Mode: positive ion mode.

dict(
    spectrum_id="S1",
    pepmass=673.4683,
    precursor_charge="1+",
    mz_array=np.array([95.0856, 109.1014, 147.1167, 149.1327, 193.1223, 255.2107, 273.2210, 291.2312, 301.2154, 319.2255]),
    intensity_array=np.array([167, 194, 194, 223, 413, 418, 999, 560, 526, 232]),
    annotation=["C7H11+", "C8H13+", "C11H15+", "C11H17+", "C12H17O2+", "C19H27+", "C19H29O+", "C19H31O2+", "C20H29O2+", "C20H31O3+"]
)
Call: Composition C40H65O8+; not identified further. Estimated probability 0.91. RT = 4.3 min

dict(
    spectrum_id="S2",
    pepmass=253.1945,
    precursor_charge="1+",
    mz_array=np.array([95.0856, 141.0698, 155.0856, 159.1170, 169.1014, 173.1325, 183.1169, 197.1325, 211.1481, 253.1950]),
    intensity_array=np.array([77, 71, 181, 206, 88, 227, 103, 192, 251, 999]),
    annotation=["C7H11+", "C11H9+", "C12H11+", "C12H15+", "C13H13+", "C13H17+", "C14H15+", "C15H17+", "C16H19+", "C19H25+ (precursor)"]
)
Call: Composition C19H25+; not identified further. Estimated probability 1.00. RT = 4.7 min

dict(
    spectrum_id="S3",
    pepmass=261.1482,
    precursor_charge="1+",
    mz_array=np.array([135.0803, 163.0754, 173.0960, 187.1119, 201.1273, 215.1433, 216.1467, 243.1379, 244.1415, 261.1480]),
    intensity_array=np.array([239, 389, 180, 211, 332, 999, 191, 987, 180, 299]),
    annotation=["C9H11O+", "C10H11O2+", "C12H13O+", "C13H15O+", "C14H17O+", "C15H19O+", "", "C16H19O2+", "", "C16H21O3+ (precursor)"]
)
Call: Composition C16H21O3+; not identified further. Estimated probability 0.99. RT = 4.2 min

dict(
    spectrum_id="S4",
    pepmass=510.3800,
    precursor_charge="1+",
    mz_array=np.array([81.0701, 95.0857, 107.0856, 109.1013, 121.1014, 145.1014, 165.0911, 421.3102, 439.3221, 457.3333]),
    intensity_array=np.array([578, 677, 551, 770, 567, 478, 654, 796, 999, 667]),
    annotation=["C6H9+", "C7H11+", "C8H11+", "C8H13+", "", "C11H13+", "C10H13O2+", "C29H41O2+", "C29H43O3+", "C29H45O4+"]
)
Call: Likely formula C29H48O6 ([M+NH4]+, ion C29H52NO6+). Estimated probability 0.91. RT = 4.3 min

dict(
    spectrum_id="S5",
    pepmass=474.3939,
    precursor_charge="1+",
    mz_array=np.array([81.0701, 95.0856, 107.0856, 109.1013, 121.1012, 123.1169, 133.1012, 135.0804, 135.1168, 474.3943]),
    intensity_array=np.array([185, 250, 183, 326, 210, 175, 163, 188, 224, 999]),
    annotation=["C6H9+", "C7H11+", "C8H11+", "C8H13+", "", "C9H15+", "C10H13+", "C9H11O+", "C10H15+", "C30H52NO3+ (precursor)"]
)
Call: Composition C30H52NO3+; not identified further. Class: Prenol lipids. Estimated probability 1.00. RT = 4.1 min

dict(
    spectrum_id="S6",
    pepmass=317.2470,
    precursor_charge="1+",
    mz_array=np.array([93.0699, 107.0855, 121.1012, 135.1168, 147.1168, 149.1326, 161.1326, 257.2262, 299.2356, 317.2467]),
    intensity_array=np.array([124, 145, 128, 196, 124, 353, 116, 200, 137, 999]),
    annotation=["C7H9+", "C8H11+", "", "C10H15+", "C11H15+", "C11H17+", "C12H17+", "C19H29+", "C21H31O+", "C21H33O2+ (precursor)"]
)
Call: Composition C21H33O2+; not identified further. Class: Steroids and steroid derivatives. Estimated probability 1.00. RT = 4.3 min

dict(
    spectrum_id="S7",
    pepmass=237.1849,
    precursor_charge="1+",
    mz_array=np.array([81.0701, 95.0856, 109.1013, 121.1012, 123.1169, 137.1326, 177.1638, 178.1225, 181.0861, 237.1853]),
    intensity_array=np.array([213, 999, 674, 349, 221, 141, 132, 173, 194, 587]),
    annotation=["C6H9+", "C7H11+", "C8H13+", "", "C9H15+", "C10H17+", "C13H21+", "", "", "C15H25O2+ (precursor)"]
)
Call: Likely formula C15H24O2 ([M+H]+, ion C15H25O2+). Estimated probability 0.71. RT = 4.1 min.
Candidates for C15H24O2 [M+H]+, with the chance of each: farnesoic acid, CC(C)=CCCC(C)=CCCC(C)=CC(=O)O, p=0.05; Sanghuanglin, C=C1CCCC(C)(C)C1CCC(C)=CC(=O)O, p=0.05; not listed, p=0.90

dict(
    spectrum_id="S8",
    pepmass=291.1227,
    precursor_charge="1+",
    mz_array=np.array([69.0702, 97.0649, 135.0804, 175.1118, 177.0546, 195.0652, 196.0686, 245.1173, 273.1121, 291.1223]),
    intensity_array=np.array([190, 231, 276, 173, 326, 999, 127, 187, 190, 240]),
    annotation=["C5H9+", "C6H9O+", "C9H11O+", "C12H15O+", "C10H9O3+", "C10H11O4+", "", "C15H17O3+", "C16H17O4+", "C16H19O5+ (precursor)"]
)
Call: Likely formula C16H18O5 ([M+H]+, ion C16H19O5+). Estimated probability 0.79. RT = 4.1 min

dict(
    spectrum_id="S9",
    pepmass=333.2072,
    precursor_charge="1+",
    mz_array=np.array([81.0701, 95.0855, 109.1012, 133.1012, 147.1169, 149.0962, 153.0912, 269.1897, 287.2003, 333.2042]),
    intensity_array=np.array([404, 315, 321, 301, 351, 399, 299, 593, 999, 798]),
    annotation=["C6H9+", "C7H11+", "C8H13+", "C10H13+", "C11H15+", "C10H13O+", "", "C19H25O+", "C19H27O2+", "C20H29O4+ (precursor)"]
)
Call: Level 3: related to the [M+H-H2O]+ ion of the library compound, C=C1CCC2C(C)(C(=O)O)CCCC2(C)C1CCC(=CCO)CO, with +O -H2 (+13.9793 Da). 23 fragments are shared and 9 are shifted. That gives C20H29O4+. The link is tentative. RT = 4.7 min

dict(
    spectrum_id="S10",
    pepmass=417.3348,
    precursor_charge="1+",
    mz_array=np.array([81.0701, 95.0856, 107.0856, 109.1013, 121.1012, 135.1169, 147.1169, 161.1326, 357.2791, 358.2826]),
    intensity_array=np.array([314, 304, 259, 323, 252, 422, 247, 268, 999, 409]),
    annotation=["C6H9+", "C7H11+", "C8H11+", "C8H13+", "", "C10H15+", "C11H15+", "C12H17+", "C24H37O2+", ""]
)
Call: Composition C27H45O3+; not identified further. Estimated probability 0.99. RT = 4.5 min.
Candidates for C27H46O4 [M+H-H2O]+, with the chance of each: CC(C)OC1CC2CC(O)CCC2(C)C2CCC3(C)C(C(C)CCC(=O)O)CCC3C12, p=0.07; CC(C)OC(=O)CCC(C)C1CCC2C3C(O)CC4CC(O)CCC4(C)C3CCC12C, p=0.05; CC(C)OC1CCC2(C)C(C1)CC(O)C1C2CCC2(C)C(C(C)CCC(=O)O)CCC12, p=0.05; not listed, p=0.83

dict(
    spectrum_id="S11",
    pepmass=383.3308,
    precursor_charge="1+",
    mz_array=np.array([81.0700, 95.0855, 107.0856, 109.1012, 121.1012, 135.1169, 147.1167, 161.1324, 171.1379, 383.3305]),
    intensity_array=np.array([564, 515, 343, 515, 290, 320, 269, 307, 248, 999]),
    annotation=["C6H9+", "C7H11+", "C8H11+", "C8H13+", "", "C10H15+", "C11H15+", "C12H17+", "", "C27H43O+ (precursor)"]
)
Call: Composition C27H43O+; not identified further. Class: Steroids and steroid derivatives. Estimated probability 0.97. RT = 4.5 min

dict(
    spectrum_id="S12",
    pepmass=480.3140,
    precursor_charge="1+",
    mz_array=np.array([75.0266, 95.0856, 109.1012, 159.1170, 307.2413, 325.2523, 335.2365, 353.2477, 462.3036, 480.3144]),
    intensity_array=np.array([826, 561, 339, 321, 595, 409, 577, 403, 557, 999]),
    annotation=["C3H7S+", "C7H11+", "C8H13+", "C12H15+", "", "C23H33O+", "C24H31O+", "C24H33O2+", "C27H44NO3S+", "C27H46NO4S+ (precursor)"]
)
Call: Likely formula C27H45NO4S ([M+H]+, ion C27H46NO4S+). Class: Steroids and steroid derivatives. Estimated probability 0.95. RT = 4.3 min.
Candidates for C27H45NO4S [M+H]+, with the chance of each: CSCCNC(=O)C=CC(C)C1CCC2C3C(O)C(O)C4CC(O)CCC4(C)C3CCC12C (in silico), p=0.11; CSCCNC(=O)CC=C(C)C1CCC2C3C(O)CC4CC(O)CCC4(C)C3CC(O)C12C (in silico), p=0.04; not listed, p=0.85

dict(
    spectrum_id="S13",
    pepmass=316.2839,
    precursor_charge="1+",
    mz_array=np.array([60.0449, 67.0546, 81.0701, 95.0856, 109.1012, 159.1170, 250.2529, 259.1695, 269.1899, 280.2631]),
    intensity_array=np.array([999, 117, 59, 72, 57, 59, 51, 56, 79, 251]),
    annotation=["C2H6NO+", "C5H7+", "C6H9+", "C7H11+", "C8H13+", "C12H15+", "C17H32N+", "", "", "C18H34NO+"]
)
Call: Likely formula C18H37NO3 ([M+H]+, ion C18H38NO3+). Estimated probability 0.95. RT = 4.5 min

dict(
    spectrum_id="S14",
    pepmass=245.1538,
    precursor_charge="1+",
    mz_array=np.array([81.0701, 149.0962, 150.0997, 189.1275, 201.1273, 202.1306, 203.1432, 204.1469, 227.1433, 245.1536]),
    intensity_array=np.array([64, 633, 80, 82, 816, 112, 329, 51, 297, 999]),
    annotation=["C6H9+", "C10H13O+", "", "C13H17O+", "C14H17O+", "", "C14H19O+", "", "C16H19O+", "C16H21O2+ (precursor)"]
)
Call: Composition C16H21O2+; not identified further. Class: Benzopyrans. Estimated probability 1.00. RT = 4.3 min

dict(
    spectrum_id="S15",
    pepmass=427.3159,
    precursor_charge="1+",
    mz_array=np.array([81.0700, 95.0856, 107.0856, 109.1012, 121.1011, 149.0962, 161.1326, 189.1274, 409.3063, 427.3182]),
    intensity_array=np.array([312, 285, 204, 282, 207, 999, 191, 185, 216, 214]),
    annotation=["C6H9+", "C7H11+", "C8H11+", "C8H13+", "", "C10H13O+", "C12H17+", "C13H17O+", "C23H41N2O4+", "C23H43N2O5+ (precursor)"]
)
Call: Formula C23H42N2O5 ([M+H]+), rings plus double bonds: 4. No structure assigned. RT = 4.7 min

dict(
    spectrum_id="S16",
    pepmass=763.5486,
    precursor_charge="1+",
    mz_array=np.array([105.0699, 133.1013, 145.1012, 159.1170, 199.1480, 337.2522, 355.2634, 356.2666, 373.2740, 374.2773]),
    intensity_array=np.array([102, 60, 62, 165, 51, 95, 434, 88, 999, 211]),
    annotation=["C8H9+", "C10H13+", "C11H13+", "C12H15+", "C15H19+", "C24H33O+", "C24H35O2+", "", "C24H37O3+", ""]
)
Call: Best formula C48H74O7 as [M+H]+; not identified further. RT = 4.6 min

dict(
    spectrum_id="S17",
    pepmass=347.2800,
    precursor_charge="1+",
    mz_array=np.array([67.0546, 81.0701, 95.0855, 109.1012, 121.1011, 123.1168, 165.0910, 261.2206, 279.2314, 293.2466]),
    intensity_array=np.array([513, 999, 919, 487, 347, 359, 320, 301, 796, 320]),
    annotation=["C5H7+", "C6H9+", "C7H11+", "C8H13+", "", "C9H15+", "C10H13O2+", "C18H29O+", "C18H31O2+", "C19H33O2+"]
)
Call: Likely formula C19H38O5 ([M+H]+, ion C19H39O5+). Class: Fatty Acyls. Estimated probability 0.98. RT = 4.6 min.
Candidates for C19H38O5 [M+H]+, with the chance of each: methyl (9S,12S,13S)-9,12,13-trihydroxyoctadecanoate, CCCCCC(O)C(O)CCC(O)CCCCCCCC(=O)OC, p=0.30; methyl 9,10,13-trihydroxyoctadecanoate, CCCCCC(O)CCC(O)C(O)CCCCCCCC(=O)OC, p=0.05; methyl 9,10,12-trihydroxyoctadecanoate, CCCCCCC(O)CC(O)C(O)CCCCCCCC(=O)OC, p=0.03; CCCCCC(O)C(O)CC(O)CCCCCCCCC(=O)OC (in silico), p=0.03; not listed, p=0.59

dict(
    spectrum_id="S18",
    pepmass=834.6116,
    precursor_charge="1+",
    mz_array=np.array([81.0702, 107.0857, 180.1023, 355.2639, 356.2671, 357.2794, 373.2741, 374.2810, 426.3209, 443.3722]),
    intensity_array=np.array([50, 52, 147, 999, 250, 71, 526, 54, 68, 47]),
    annotation=["C6H9+", "C8H11+", "C10H14NO2+", "C24H35O2+", "", "C24H37O2+", "C24H37O3+", "", "C24H44NO5+", "C26H51O5+"]
)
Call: Composition C48H84NO10+; not identified further. Estimated probability 0.95. RT = 4.3 min

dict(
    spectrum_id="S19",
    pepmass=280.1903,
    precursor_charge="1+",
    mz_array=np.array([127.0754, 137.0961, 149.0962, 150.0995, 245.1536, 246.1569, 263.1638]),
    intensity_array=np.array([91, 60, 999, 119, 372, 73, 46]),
    annotation=["C7H11O2+", "C9H13O+", "C10H13O+", "", "C16H21O2+", "", "C16H23O3+"]
)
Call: Composition C16H26NO3+; not identified further. Estimated probability 1.00. RT = 4.3 min

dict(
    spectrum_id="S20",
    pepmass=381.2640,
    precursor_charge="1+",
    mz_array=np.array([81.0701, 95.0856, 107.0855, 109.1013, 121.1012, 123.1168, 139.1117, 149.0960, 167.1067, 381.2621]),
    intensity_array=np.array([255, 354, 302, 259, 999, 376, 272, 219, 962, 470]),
    annotation=["C6H9+", "C7H11+", "C8H11+", "C8H13+", "", "C9H15+", "C9H15O+", "C10H13O+", "C10H15O2+", "C22H37O5+ (precursor)"]
)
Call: Tentative composition C22H37O5+. Estimated probability 0.70. RT = 4.4 min

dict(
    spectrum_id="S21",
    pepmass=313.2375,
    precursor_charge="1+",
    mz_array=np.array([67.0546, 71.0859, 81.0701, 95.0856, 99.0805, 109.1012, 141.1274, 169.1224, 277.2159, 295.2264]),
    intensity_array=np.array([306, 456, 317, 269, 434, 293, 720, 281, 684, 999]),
    annotation=["C5H7+", "C5H11+", "C6H9+", "C7H11+", "C6H11O+", "C8H13+", "C9H17O+", "C10H17O2+", "C18H29O2+", "C18H31O3+"]
)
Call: Composition C18H33O4+; not identified further. Estimated probability 1.00. RT = 4.2 min

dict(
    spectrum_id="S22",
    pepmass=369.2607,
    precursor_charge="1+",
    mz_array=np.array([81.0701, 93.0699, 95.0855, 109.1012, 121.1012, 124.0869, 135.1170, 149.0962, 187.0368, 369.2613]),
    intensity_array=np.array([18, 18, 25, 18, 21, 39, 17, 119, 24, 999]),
    annotation=["C6H9+", "C7H9+", "C7H11+", "C8H13+", "", "", "C10H15+", "C10H13O+", "", "C19H38NaO5+ (precursor)"]
)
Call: Likely formula C19H38O5 ([M+Na]+, ion C19H38NaO5+). Class: Fatty Acyls. Another ion of the same compound would help confirm this. Estimated probability 0.92. RT = 4.6 min

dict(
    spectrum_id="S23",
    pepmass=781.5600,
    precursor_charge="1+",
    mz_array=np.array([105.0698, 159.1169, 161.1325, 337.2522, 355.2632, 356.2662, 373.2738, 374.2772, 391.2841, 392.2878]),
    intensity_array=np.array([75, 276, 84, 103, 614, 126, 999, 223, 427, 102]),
    annotation=["C8H9+", "C12H15+", "C12H17+", "C24H33O+", "C24H35O2+", "", "C24H37O3+", "", "C24H39O4+", ""]
)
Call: Composition C48H77O8+; not identified further. Class: Steroids and steroid derivatives. Estimated probability 0.98. RT = 4.5 min

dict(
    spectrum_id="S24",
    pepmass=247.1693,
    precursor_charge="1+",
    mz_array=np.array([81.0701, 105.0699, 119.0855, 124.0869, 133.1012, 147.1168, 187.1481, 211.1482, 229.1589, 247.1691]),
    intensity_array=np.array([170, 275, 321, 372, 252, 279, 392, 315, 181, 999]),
    annotation=["C6H9+", "C8H9+", "C9H11+", "", "C10H13+", "C11H15+", "C14H19+", "C16H19+", "C16H21O+", "C16H23O2+ (precursor)"]
)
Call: Composition C16H23O2+; not identified further. Estimated probability 1.00. RT = 4.5 min

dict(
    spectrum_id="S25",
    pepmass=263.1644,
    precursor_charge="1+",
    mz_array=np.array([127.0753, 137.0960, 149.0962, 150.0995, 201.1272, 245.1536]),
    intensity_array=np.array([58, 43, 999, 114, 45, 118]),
    annotation=["C7H11O2+", "C9H13O+", "C10H13O+", "", "C14H17O+", "C16H21O2+"]
)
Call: Composition C16H23O3+; not identified further. Estimated probability 1.00. RT = 4.3 min

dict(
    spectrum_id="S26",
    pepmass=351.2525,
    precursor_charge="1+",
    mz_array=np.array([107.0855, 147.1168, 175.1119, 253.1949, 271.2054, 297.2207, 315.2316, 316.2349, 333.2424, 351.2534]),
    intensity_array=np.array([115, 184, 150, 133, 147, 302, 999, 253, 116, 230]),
    annotation=["C8H11+", "C11H15+", "", "C19H25+", "C19H27O+", "C21H29O+", "C21H31O2+", "", "C21H33O3+", "C21H35O4+ (precursor)"]
)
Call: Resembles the [M+H-H2O]+ spectrum of 5beta-Bufol (CC(CCCC(C)(O)CO)C1CCC2C3C(O)CC4CC(O)CCC4(C)C3CC(O)C12C, m/z 435.3469); the precursor differs by -C6H12. (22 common, 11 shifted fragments) Ion formula C21H35O4+. Treat the relationship as a lead only. RT = 4.2 min

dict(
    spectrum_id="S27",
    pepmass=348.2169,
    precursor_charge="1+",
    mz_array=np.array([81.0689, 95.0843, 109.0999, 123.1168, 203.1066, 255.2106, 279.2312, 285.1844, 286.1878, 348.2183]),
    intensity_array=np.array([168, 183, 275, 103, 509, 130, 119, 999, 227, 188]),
    annotation=["C6H9+", "", "", "C9H15+", "C13H15O2+", "C19H27+", "", "C19H25O2+", "", "C20H30NO4+ (precursor)"]
)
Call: Likely formula C20H26O4 ([M+NH4]+, ion C20H30NO4+). Estimated probability 0.94. RT = 4.5 min.
Candidates for C20H26O4 [M+NH4]+, with the chance of each: CC(C(=O)O)c1ccc2c(c1)CCC1C(C)(C(=O)O)CCCC21C, p=0.36; not listed, p=0.64

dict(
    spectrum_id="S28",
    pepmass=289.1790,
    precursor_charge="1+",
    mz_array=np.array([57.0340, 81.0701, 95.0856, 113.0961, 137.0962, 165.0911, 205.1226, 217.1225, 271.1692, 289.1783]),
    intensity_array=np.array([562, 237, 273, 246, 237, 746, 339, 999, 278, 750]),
    annotation=["C3H5O+", "C6H9+", "C7H11+", "C7H13O+", "C9H13O+", "C10H13O2+", "C13H17O2+", "C14H17O2+", "C18H23O2+", "C18H25O3+ (precursor)"]
)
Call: Composition C18H25O3+; not identified further. Estimated probability 0.99. RT = 4.5 min

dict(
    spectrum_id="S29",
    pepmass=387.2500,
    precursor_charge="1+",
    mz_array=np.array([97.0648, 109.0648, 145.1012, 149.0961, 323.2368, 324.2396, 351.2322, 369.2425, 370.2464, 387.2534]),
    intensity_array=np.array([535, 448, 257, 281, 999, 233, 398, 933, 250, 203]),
    annotation=["C6H9O+", "C7H9O+", "C11H13+", "C10H13O+", "C23H31O+", "", "C24H31O2+", "C24H33O3+", "", "C24H35O4+ (precursor)"]
)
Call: Likely formula C24H34O4 ([M+H]+, ion C24H35O4+). Class: Steroids and steroid derivatives. Estimated probability 0.94. RT = 4.4 min.
Candidates for C24H34O4 [M+H]+, with the chance of each: 3,12-Dioxochol-4-en-24-oic Acid, CC(CCC(=O)O)C1CCC2C3CCC4=CC(=O)CCC4(C)C3CC(=O)C12C, p=0.40; CC12CCC(=O)C=C1CCC1C2CCC2(C)C1C1CCC1C2(O)CCC(=O)O, p=0.03; not listed, p=0.57

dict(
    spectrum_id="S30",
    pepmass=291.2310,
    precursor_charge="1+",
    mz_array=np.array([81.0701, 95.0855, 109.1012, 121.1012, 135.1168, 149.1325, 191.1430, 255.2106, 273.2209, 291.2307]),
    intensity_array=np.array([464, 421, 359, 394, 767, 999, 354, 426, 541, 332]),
    annotation=["C6H9+", "C7H11+", "C8H13+", "", "C10H15+", "C11H17+", "C13H19O+", "C19H27+", "C19H29O+", "C19H31O2+ (precursor)"]
)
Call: Composition C19H31O2+; not identified further. Estimated probability 1.00. RT = 4.2 min

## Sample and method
Sample origin: Rattus norvegicus
Acquired on: Q Exactive
Study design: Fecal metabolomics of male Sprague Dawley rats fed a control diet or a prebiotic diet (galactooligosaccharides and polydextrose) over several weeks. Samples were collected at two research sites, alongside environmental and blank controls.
Material: feces
Study: ONR RatStudy
